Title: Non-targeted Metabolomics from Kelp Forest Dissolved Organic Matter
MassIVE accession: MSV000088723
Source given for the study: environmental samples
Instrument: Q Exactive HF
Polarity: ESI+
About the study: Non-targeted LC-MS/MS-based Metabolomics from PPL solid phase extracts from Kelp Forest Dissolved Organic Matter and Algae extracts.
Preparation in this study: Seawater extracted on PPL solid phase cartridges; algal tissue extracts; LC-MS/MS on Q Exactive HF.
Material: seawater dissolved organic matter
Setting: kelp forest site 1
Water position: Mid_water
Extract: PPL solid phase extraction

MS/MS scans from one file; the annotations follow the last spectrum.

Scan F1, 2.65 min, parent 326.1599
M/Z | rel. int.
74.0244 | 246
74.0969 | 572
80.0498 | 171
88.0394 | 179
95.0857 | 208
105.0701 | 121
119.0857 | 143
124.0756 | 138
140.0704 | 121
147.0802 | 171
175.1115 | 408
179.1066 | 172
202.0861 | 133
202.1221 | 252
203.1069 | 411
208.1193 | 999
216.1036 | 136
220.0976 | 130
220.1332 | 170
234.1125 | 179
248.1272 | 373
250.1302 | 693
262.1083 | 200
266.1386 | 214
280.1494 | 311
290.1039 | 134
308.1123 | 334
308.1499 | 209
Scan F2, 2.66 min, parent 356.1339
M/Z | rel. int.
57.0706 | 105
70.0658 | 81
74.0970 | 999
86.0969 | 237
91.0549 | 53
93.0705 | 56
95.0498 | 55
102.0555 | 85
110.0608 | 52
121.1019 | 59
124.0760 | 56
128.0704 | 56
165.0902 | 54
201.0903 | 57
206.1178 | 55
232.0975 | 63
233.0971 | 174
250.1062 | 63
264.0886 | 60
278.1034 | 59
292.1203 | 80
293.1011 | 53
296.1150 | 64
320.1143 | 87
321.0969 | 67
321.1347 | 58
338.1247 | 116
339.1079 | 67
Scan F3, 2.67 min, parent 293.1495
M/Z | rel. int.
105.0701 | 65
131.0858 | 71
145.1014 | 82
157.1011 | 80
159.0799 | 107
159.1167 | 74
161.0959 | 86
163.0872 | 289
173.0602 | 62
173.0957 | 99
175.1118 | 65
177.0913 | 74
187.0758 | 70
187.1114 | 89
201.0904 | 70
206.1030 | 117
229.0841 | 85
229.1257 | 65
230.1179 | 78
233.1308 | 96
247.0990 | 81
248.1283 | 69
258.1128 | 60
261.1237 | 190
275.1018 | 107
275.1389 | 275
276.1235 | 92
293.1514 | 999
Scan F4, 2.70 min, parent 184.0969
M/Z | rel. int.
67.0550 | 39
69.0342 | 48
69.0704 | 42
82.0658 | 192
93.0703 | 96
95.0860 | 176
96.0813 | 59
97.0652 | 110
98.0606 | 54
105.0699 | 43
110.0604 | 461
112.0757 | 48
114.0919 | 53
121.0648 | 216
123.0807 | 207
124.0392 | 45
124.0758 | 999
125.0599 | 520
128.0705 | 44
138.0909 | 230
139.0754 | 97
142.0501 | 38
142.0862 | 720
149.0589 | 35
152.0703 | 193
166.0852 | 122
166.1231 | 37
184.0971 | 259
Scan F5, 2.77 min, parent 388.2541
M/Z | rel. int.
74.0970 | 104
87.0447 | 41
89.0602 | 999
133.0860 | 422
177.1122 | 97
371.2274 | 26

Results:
F1 (326.1599): Ion C16H24NO6+, likely [M+H]+ of C16H23NO6; structure open.
Peaks:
74.0244 C2H4NO2+
74.0969 C4H12N+
80.0498 C5H6N+
88.0394 C3H6NO2+
95.0857 C7H11+
105.0701 C8H9+
119.0857 C9H11+
124.0756 C7H10NO+
140.0704 C7H10NO2+
147.0802 C10H11O+
175.1115 C12H15O+
179.1066 C11H15O2+
203.1069 C13H15O2+
208.1193 C8H18NO5+
220.0976 C12H14NO3+
220.1332 C13H18NO2+
234.1125 C13H16NO3+ (loss of C3H8O3)
250.1302 C10H20NO6+ (loss of C6H4)
262.1083 C14H16NO4+ (loss of C2H8O2)
266.1386 C14H20NO4+ (loss of C2H4O2)
308.1499 C16H22NO5+ (loss of H2O)
F2 (356.1339): Best ion formula, uncertain: C16H22NO8+.
Peaks:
57.0706 C4H9+
70.0658 C4H8N+
74.0970 C4H12N+
86.0969 C5H12N+
91.0549 C7H7+
93.0705 C7H9+
95.0498 C6H7O+
102.0555 C4H8NO2+
110.0608 C6H8NO+
121.1019 C9H13+
124.0760 C7H10NO+
128.0704 C6H10NO2+
206.1178 C12H16NO2+
232.0975 C13H14NO3+
278.1034 C14H16NO5+ (loss of C2H6O3)
320.1143 C16H18NO6+ (loss of 2 H2O)
321.0969 C16H17O7+ (loss of H2O + NH3)
338.1247 C16H20NO7+ (loss of H2O)
339.1079 C16H19O8+ (loss of NH3)
F3 (293.1495): Ion formula C15H21N2O4+; adduct and structure open.
Ranked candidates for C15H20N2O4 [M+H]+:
Bripiodionen, CC(C)C1OC(=C2C(=O)C(CC(N)=O)N=C2O)C=CC1C 0.08
Epiderstatin, CC1CC(C)C(O)=NC1=CC(=O)CC1CC(=O)N=C(O)C1 0.08
something else 0.84
Peaks:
105.0701 C8H9+
131.0858 C10H11+
145.1014 C11H13+
157.1011 C12H13+
159.0799 C11H11O+
159.1167 C12H15+
161.0959 C11H13O+
163.0872 C9H11N2O+
173.0602 C11H9O2+
173.0957 C12H13O+
175.1118 C12H15O+
177.0913 C11H13O2+
187.0758 C12H11O2+
187.1114 C13H15O+
230.1179 C14H16NO2+ (loss of CH5NO2)
248.1283 C14H18NO3+ (loss of CH3NO)
258.1128 C15H16NO3+ (loss of H2O + NH3)
261.1237 C14H17N2O3+ (loss of CH4O)
275.1389 C15H19N2O3+ (loss of H2O)
276.1235 C15H18NO4+ (loss of NH3)
293.1514 precursor
F4 (184.0969): Ion formula C9H14NO3+; adduct and structure open.
Peaks:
69.0342 C4H5O+
69.0704 C5H9+
82.0658 C5H8N+
93.0703 C7H9+ (loss of C2H5NO3)
95.0860 C7H11+ (loss of C2H3NO3)
96.0813 C6H10N+ (loss of C3H4O3)
97.0652 C6H9O+ (loss of C3H5NO2)
98.0606 C5H8NO+ (loss of C4H6O2)
105.0699 C8H9+ (loss of CH5NO3)
110.0604 C6H8NO+ (loss of C3H6O2)
112.0757 C6H10NO+ (loss of C3H4O2)
114.0919 C6H12NO+ (loss of C3H2O2)
121.0648 C8H9O+ (loss of CH5NO2)
123.0807 C8H11O+ (loss of CH3NO2)
124.0392 C6H6NO2+ (loss of C3H8O)
124.0758 C7H10NO+ (loss of C2H4O2)
125.0599 C7H9O2+ (loss of C2H5NO)
128.0705 C6H10NO2+ (loss of C3H4O)
138.0909 C8H12NO+ (loss of CH2O2)
139.0754 C8H11O2+ (loss of CH3NO)
142.0862 C7H12NO2+ (loss of C2H2O)
152.0703 C8H10NO2+ (loss of CH4O)
184.0971 precursor
F5 (388.2541): Octaethylene glycol, OCCOCCOCCOCCOCCOCCOCCOCCO; C16H34O9, [M+NH4]+. No standard was run. Class: Organooxygen compounds.
Ranked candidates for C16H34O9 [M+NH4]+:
Octaethylene glycol, OCCOCCOCCOCCOCCOCCOCCOCCO 0.91
something else 0.09
Peaks:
87.0447 C4H7O2+
89.0602 C4H9O2+
133.0860 C6H13O3+
177.1122 C8H17O4+
